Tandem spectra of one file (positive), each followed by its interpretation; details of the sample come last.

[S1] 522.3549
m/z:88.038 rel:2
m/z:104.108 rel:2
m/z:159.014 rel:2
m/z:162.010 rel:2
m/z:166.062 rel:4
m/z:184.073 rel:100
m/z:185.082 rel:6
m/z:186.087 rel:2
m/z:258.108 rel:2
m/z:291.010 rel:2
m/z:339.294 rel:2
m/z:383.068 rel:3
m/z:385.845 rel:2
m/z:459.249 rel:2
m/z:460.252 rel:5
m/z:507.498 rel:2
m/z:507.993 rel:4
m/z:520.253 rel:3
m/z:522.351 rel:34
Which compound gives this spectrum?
LPC 18:1, C26H52NO7P, [M+H]+; lysophosphatidylcholine by its class-specific fragments. Observed at 265 s.
Peak assignments: m/z 522.351 C26H53NO7P+ precursor; m/z 184.073 C5H15NO4P+

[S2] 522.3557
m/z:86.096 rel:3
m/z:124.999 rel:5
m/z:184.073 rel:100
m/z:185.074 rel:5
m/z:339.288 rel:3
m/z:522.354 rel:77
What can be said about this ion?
The ion is C26H53NO7P+. Observed at 267 s.
Peak assignments: m/z 522.354 C26H53NO7P+ precursor; m/z 184.073 C5H15NO4P+; m/z 124.999 C2H6O4P+

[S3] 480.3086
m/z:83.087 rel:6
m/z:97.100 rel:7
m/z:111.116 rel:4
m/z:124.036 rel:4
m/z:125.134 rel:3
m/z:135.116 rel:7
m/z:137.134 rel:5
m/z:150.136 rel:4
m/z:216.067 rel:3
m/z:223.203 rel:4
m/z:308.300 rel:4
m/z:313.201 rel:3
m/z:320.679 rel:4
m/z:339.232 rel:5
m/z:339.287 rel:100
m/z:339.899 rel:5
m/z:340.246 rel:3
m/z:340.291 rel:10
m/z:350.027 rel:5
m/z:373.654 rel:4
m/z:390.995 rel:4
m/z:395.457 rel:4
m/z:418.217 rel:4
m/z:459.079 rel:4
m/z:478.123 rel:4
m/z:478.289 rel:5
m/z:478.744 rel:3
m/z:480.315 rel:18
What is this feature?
Fragments are those of a lysophosphatidylethanolamine. Mass fits LPE 18:1, C23H46NO7P, as [M+H]+. Observed at 265 s.
Peak assignments: m/z 339.287 C21H39O3+ (loss of C2H8NO4P); m/z 135.116 C10H15+; m/z 111.116 C8H15+; m/z 97.100 C7H13+

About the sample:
Species: Mus musculus
Mass spectrometer: maXis
Health: autism spectrum disorder model
Data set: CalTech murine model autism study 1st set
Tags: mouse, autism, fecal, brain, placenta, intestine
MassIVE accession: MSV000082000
